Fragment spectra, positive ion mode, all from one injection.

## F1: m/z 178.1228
178.1228 = 100 [C11H16NO+ (precursor)], 119.0493 = 43 [C8H7O+ loss of C3H9N], 58.0656 = 17 [C3H8N+ loss of C8H8O], 91.0543 = 13 [C7H7+ loss of C4H9NO], 128.9510 = 3, 172.9531 = 3, 90.9478 = 2, 120.0524 = 2, 155.9748 = 1, 146.9613 = 1, 59.0735 = 1
The ion is C11H16NO+. Likely class: Benzene and substituted derivatives. RT = 3.6 min.
Chance of each structure for C11H16NO [M]+: 0.18 (3-formylphenyl)methyl-trimethylazanium, C[N+](C)(C)Cc1cccc(C=O)c1; 0.18 (2-formylphenyl)methyl-trimethylazanium, C[N+](C)(C)Cc1ccccc1C=O; 0.16 trimethyl(phenacyl)azanium, C[N+](C)(C)CC(=O)c1ccccc1; 0.04 (4-formylphenyl)methyl-trimethylazanium, C[N+](C)(C)Cc1ccc(C=O)cc1; 0.44 none of these

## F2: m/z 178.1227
178.1228 = 100 [C11H16NO+ (precursor)], 119.0492 = 46 [C8H7O+ loss of C3H9N], 58.0656 = 18 [C3H8N+ loss of C8H8O], 91.0543 = 11 [C7H7+ loss of C4H9NO], 128.9508 = 3, 146.9613 = 2, 172.9526 = 2, 120.0523 = 2, 90.9477 = 2, 88.0214 = 2, 59.0734 = 2, 155.9743 = 1
The ion is C11H16NO+. Likely class: Benzene and substituted derivatives. RT = 5.5 min.
Chance of each structure for C11H16NO [M]+: 0.18 (3-formylphenyl)methyl-trimethylazanium, C[N+](C)(C)Cc1cccc(C=O)c1; 0.18 (2-formylphenyl)methyl-trimethylazanium, C[N+](C)(C)Cc1ccccc1C=O; 0.16 trimethyl(phenacyl)azanium, C[N+](C)(C)CC(=O)c1ccccc1; 0.04 (4-formylphenyl)methyl-trimethylazanium, C[N+](C)(C)Cc1ccc(C=O)cc1; 0.44 none of these

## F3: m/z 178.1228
178.1228 = 100 [C11H16NO+ (precursor)], 119.0492 = 50 [C8H7O+ loss of C3H9N], 58.0656 = 21 [C3H8N+ loss of C8H8O], 91.0542 = 12 [C7H7+ loss of C4H9NO], 128.9508 = 4, 172.9527 = 3, 90.9476 = 3, 146.9611 = 2, 120.0526 = 2, 155.9750 = 2, 88.0217 = 2
The ion is C11H16NO+. RT = 3.3 min.
Chance of each structure for C11H16NO [M]+: 0.18 (3-formylphenyl)methyl-trimethylazanium, C[N+](C)(C)Cc1cccc(C=O)c1; 0.18 (2-formylphenyl)methyl-trimethylazanium, C[N+](C)(C)Cc1ccccc1C=O; 0.16 trimethyl(phenacyl)azanium, C[N+](C)(C)CC(=O)c1ccccc1; 0.04 (4-formylphenyl)methyl-trimethylazanium, C[N+](C)(C)Cc1ccc(C=O)cc1; 0.44 none of these

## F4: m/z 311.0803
311.0803 = 100 [C12H15N4O4S+ (precursor)], 156.0769 = 74 [C6H10N3O2+ (piece *Nc1cc(OC)nc(OC)n1)], 156.0115 = 56 [C6H6NO2S+ (piece *S(=O)(=O)c1ccc(N)cc1)], 108.0445 = 26 [C6H6NO+], 245.1034 = 17 [C12H13N4O2+ loss of H2O2S], 92.0495 = 12 [C6H6N+ (piece *c1ccc(N)cc1)], 155.0689 = 11 [C6H9N3O2+•], 218.0233 = 10 [C6H8N3O4S+ (piece *S(=O)(=O)Nc1cc(OC)nc(OC)n1)], 154.0611 = 5 [C6H8N3O2+ (piece *Nc1cc(OC)nc(OC)n1)], 246.0867 = 3, 68.0500 = 3, 173.0588 = 3, 236.0334 = 3, 230.0805 = 3, 156.9959 = 3, 288.9267 = 3
C12H14N4O4S, seen as [M+H]+. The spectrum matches Sulfadimethoxine, COc1cc(NS(=O)(=O)c2ccc(N)cc2)nc(OC)n1 (MSI level 2). RT = 4.2 min

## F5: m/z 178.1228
178.1228 = 100 [C11H16NO+ (precursor)], 119.0493 = 48 [C8H7O+ loss of C3H9N], 58.0656 = 22 [C3H8N+ loss of C8H8O], 91.0543 = 12 [C7H7+ loss of C4H9NO], 128.9507 = 4, 146.9613 = 3, 120.0526 = 3, 172.9518 = 2, 155.9743 = 2, 59.0734 = 2, 90.9477 = 2, 55.9349 = 1
The ion is C11H16NO+. Likely class: Benzene and substituted derivatives. RT = 5.7 min.
Chance of each structure for C11H16NO [M]+: 0.18 (3-formylphenyl)methyl-trimethylazanium, C[N+](C)(C)Cc1cccc(C=O)c1; 0.18 (2-formylphenyl)methyl-trimethylazanium, C[N+](C)(C)Cc1ccccc1C=O; 0.16 trimethyl(phenacyl)azanium, C[N+](C)(C)CC(=O)c1ccccc1; 0.04 (4-formylphenyl)methyl-trimethylazanium, C[N+](C)(C)Cc1ccc(C=O)cc1; 0.44 none of these

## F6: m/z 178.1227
178.1227 = 100 [C11H16NO+ (precursor)], 119.0492 = 50 [C8H7O+ loss of C3H9N], 58.0656 = 17 [C3H8N+ loss of C8H8O], 91.0543 = 12 [C7H7+ loss of C4H9NO], 128.9510 = 3, 172.9526 = 2, 59.0734 = 2, 120.0524 = 2, 90.9476 = 2, 146.9610 = 2
The ion is C11H16NO+. Likely class: Benzene and substituted derivatives. RT = 5.2 min.
Chance of each structure for C11H16NO [M]+: 0.34 (3-formylphenyl)methyl-trimethylazanium, C[N+](C)(C)Cc1cccc(C=O)c1; 0.27 (2-formylphenyl)methyl-trimethylazanium, C[N+](C)(C)Cc1ccccc1C=O; 0.16 trimethyl(phenacyl)azanium, C[N+](C)(C)CC(=O)c1ccccc1; 0.04 (4-formylphenyl)methyl-trimethylazanium, C[N+](C)(C)Cc1ccc(C=O)cc1; 0.19 none of these

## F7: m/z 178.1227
178.1227 = 100 [C11H16NO+ (precursor)], 119.0492 = 45 [C8H7O+ loss of C3H9N], 58.0656 = 20 [C3H8N+ loss of C8H8O], 91.0542 = 11 [C7H7+ loss of C4H9NO], 128.9510 = 4, 146.9614 = 3, 172.9526 = 2, 55.9349 = 2, 155.9752 = 2, 120.0528 = 2, 88.0214 = 1
The ion is C11H16NO+. RT = 3.8 min.
Chance of each structure for C11H16NO [M]+: 0.18 (3-formylphenyl)methyl-trimethylazanium, C[N+](C)(C)Cc1cccc(C=O)c1; 0.18 (2-formylphenyl)methyl-trimethylazanium, C[N+](C)(C)Cc1ccccc1C=O; 0.16 trimethyl(phenacyl)azanium, C[N+](C)(C)CC(=O)c1ccccc1; 0.04 (4-formylphenyl)methyl-trimethylazanium, C[N+](C)(C)Cc1ccc(C=O)cc1; 0.44 none of these

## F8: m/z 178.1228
178.1228 = 100 [C11H16NO+ (precursor)], 119.0493 = 44 [C8H7O+ loss of C3H9N], 58.0656 = 19 [C3H8N+ loss of C8H8O], 91.0543 = 11 [C7H7+ loss of C4H9NO], 128.9509 = 3, 120.0529 = 3, 172.9526 = 3, 146.9616 = 2, 90.9477 = 2, 59.0735 = 1, 135.9454 = 1
The ion is C11H16NO+. Likely class: Benzene and substituted derivatives. RT = 4.5 min.
Chance of each structure for C11H16NO [M]+: 0.34 (3-formylphenyl)methyl-trimethylazanium, C[N+](C)(C)Cc1cccc(C=O)c1; 0.27 (2-formylphenyl)methyl-trimethylazanium, C[N+](C)(C)Cc1ccccc1C=O; 0.16 trimethyl(phenacyl)azanium, C[N+](C)(C)CC(=O)c1ccccc1; 0.04 (4-formylphenyl)methyl-trimethylazanium, C[N+](C)(C)Cc1ccc(C=O)cc1; 0.19 none of these

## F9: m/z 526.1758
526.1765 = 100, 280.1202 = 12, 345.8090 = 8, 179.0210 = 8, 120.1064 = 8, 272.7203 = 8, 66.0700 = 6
Unknown. RT = 3.5 min

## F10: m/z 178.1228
178.1228 = 100 [C11H16NO+ (precursor)], 119.0493 = 46 [C8H7O+ loss of C3H9N], 58.0656 = 20 [C3H8N+ loss of C8H8O], 91.0543 = 13 [C7H7+ loss of C4H9NO], 146.9613 = 3, 128.9509 = 3, 172.9527 = 2, 90.9479 = 2, 59.0736 = 2, 120.0524 = 2, 88.0218 = 1
The ion is C11H16NO+. Likely class: Benzene and substituted derivatives. RT = 4.0 min.
Chance of each structure for C11H16NO [M]+: 0.18 (3-formylphenyl)methyl-trimethylazanium, C[N+](C)(C)Cc1cccc(C=O)c1; 0.18 (2-formylphenyl)methyl-trimethylazanium, C[N+](C)(C)Cc1ccccc1C=O; 0.16 trimethyl(phenacyl)azanium, C[N+](C)(C)CC(=O)c1ccccc1; 0.04 (4-formylphenyl)methyl-trimethylazanium, C[N+](C)(C)Cc1ccc(C=O)cc1; 0.44 none of these

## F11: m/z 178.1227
178.1228 = 100 [C11H16NO+ (precursor)], 119.0493 = 51 [C8H7O+ loss of C3H9N], 58.0656 = 18 [C3H8N+ loss of C8H8O], 91.0543 = 13 [C7H7+ loss of C4H9NO], 90.9479 = 3, 146.9616 = 3, 172.9525 = 2, 128.9507 = 2, 59.0735 = 2, 120.0524 = 2
The ion is C11H16NO+. Likely class: Benzene and substituted derivatives. RT = 3.5 min.
Chance of each structure for C11H16NO [M]+: 0.18 (3-formylphenyl)methyl-trimethylazanium, C[N+](C)(C)Cc1cccc(C=O)c1; 0.18 (2-formylphenyl)methyl-trimethylazanium, C[N+](C)(C)Cc1ccccc1C=O; 0.16 trimethyl(phenacyl)azanium, C[N+](C)(C)CC(=O)c1ccccc1; 0.04 (4-formylphenyl)methyl-trimethylazanium, C[N+](C)(C)Cc1ccc(C=O)cc1; 0.44 none of these

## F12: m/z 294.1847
276.1750 = 100 [C20H22N+ loss of H2O], 58.0657 = 87 [C3H8N+], 90.9768 = 70, 158.9646 = 43, 84.0808 = 43 [C5H10N+], 294.1841 = 30 [C20H24NO+ (precursor)], 136.0085 = 26, 249.1291 = 14 [C18H17O+ loss of C2H7N], 117.9978 = 9, 229.9945 = 7, 274.1601 = 7, 277.1780 = 6, 254.9592 = 6, 53.0136 = 5
Likely formula C20H23NO ([M+H]+, ion C20H24NO+). Likely class: Dibenzocycloheptenes. RT = 4.7 min.
Chance of each structure for C20H23NO [M+H]+: 0.30 E-10-Hydroxyamitriptyline, CN(C)CCC=C1c2ccccc2CC(O)c2ccccc21; 0.14 CN(C)CCCC1(O)c2ccccc2C=Cc2ccccc21; 0.06 CN(C)CCCC1(O)C=c2ccccc2=Cc2ccccc21; 0.50 none of these

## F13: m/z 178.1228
178.1229 = 100 [C11H16NO+ (precursor)], 119.0493 = 50 [C8H7O+ loss of C3H9N], 58.0657 = 21 [C3H8N+ loss of C8H8O], 91.0543 = 12 [C7H7+ loss of C4H9NO], 128.9510 = 3, 146.9610 = 3, 172.9524 = 2, 155.9749 = 2, 90.9478 = 2, 59.0735 = 2, 120.0523 = 2, 55.9349 = 2
The ion is C11H16NO+. RT = 4.7 min.
Chance of each structure for C11H16NO [M]+: 0.34 (3-formylphenyl)methyl-trimethylazanium, C[N+](C)(C)Cc1cccc(C=O)c1; 0.27 (2-formylphenyl)methyl-trimethylazanium, C[N+](C)(C)Cc1ccccc1C=O; 0.16 trimethyl(phenacyl)azanium, C[N+](C)(C)CC(=O)c1ccccc1; 0.04 (4-formylphenyl)methyl-trimethylazanium, C[N+](C)(C)Cc1ccc(C=O)cc1; 0.19 none of these

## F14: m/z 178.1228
178.1228 = 100 [C11H16NO+ (precursor)], 119.0493 = 48 [C8H7O+ loss of C3H9N], 58.0656 = 22 [C3H8N+ loss of C8H8O], 91.0543 = 11 [C7H7+ loss of C4H9NO], 128.9509 = 4, 146.9613 = 3, 59.0735 = 2, 172.9525 = 2, 90.9478 = 2, 155.9749 = 2, 120.0528 = 2, 88.0218 = 1, 55.9348 = 1
The ion is C11H16NO+. RT = 5.0 min.
Chance of each structure for C11H16NO [M]+: 0.34 (3-formylphenyl)methyl-trimethylazanium, C[N+](C)(C)Cc1cccc(C=O)c1; 0.27 (2-formylphenyl)methyl-trimethylazanium, C[N+](C)(C)Cc1ccccc1C=O; 0.16 trimethyl(phenacyl)azanium, C[N+](C)(C)CC(=O)c1ccccc1; 0.04 (4-formylphenyl)methyl-trimethylazanium, C[N+](C)(C)Cc1ccc(C=O)cc1; 0.19 none of these

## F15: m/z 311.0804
311.0801 = 100 [C12H15N4O4S+ (precursor)], 156.0113 = 63 [C6H6NO2S+ loss of C6H9N3O2], 156.0771 = 60 [C6H10N3O2+ loss of C6H5NO2S], 108.0443 = 30 [C6H6NO+], 288.9287 = 14, 92.0499 = 13 [C6H6N+], 218.0233 = 7 [C6H8N3O4S+ loss of C6H7N], 245.1040 = 5 [C12H13N4O2+ loss of H2O2S], 282.0766 = 5, 154.0619 = 4 [C6H8N3O2+ loss of C6H7NO2S], 86.9812 = 4, 68.9928 = 3
Sulfadimethoxine, C12H14N4O4S, [M+H]+, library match (level 2). SMILES n1c(OC)cc(NS(=O)(=O)c2ccc(N)cc2)nc1OC Could also be Sulfadoxine (COc1ncnc(NS(=O)(=O)c2ccc(N)cc2)c1OC). RT = 4.4 min

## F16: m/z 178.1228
178.1228 = 100 [C11H16NO+ (precursor)], 119.0493 = 50 [C8H7O+ loss of C3H9N], 58.0656 = 18 [C3H8N+ loss of C8H8O], 91.0543 = 11 [C7H7+ loss of C4H9NO], 128.9511 = 4, 172.9526 = 2, 146.9616 = 2, 120.0525 = 2, 155.9750 = 2, 90.9479 = 2
The ion is C11H16NO+. RT = 4.8 min.
Chance of each structure for C11H16NO [M]+: 0.34 (3-formylphenyl)methyl-trimethylazanium, C[N+](C)(C)Cc1cccc(C=O)c1; 0.27 (2-formylphenyl)methyl-trimethylazanium, C[N+](C)(C)Cc1ccccc1C=O; 0.16 trimethyl(phenacyl)azanium, C[N+](C)(C)CC(=O)c1ccccc1; 0.04 (4-formylphenyl)methyl-trimethylazanium, C[N+](C)(C)Cc1ccc(C=O)cc1; 0.19 none of these

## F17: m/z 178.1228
178.1228 = 100 [C11H16NO+ (precursor)], 119.0493 = 45 [C8H7O+ loss of C3H9N], 58.0656 = 19 [C3H8N+ loss of C8H8O], 91.0543 = 10 [C7H7+ loss of C4H9NO], 128.9508 = 3, 146.9611 = 3, 172.9523 = 2, 90.9479 = 2, 59.0735 = 2, 120.0526 = 2
The ion is C11H16NO+. RT = 4.3 min.
Chance of each structure for C11H16NO [M]+: 0.34 (3-formylphenyl)methyl-trimethylazanium, C[N+](C)(C)Cc1cccc(C=O)c1; 0.27 (2-formylphenyl)methyl-trimethylazanium, C[N+](C)(C)Cc1ccccc1C=O; 0.16 trimethyl(phenacyl)azanium, C[N+](C)(C)CC(=O)c1ccccc1; 0.04 (4-formylphenyl)methyl-trimethylazanium, C[N+](C)(C)Cc1ccc(C=O)cc1; 0.19 none of these

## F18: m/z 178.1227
178.1228 = 100 [C11H16NO+ (precursor)], 119.0492 = 50 [C8H7O+ loss of C3H9N], 58.0656 = 19 [C3H8N+ loss of C8H8O], 91.0543 = 12 [C7H7+ loss of C4H9NO], 128.9509 = 5, 146.9616 = 3, 90.9479 = 2, 59.0736 = 2, 172.9526 = 2, 120.0526 = 2
The ion is C11H16NO+. RT = 5.4 min.
Chance of each structure for C11H16NO [M]+: 0.18 (3-formylphenyl)methyl-trimethylazanium, C[N+](C)(C)Cc1cccc(C=O)c1; 0.18 (2-formylphenyl)methyl-trimethylazanium, C[N+](C)(C)Cc1ccccc1C=O; 0.16 trimethyl(phenacyl)azanium, C[N+](C)(C)CC(=O)c1ccccc1; 0.04 (4-formylphenyl)methyl-trimethylazanium, C[N+](C)(C)Cc1ccc(C=O)cc1; 0.44 none of these

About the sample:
Acquired on: Q-Exactive plus
Run type: pooled QC
Title: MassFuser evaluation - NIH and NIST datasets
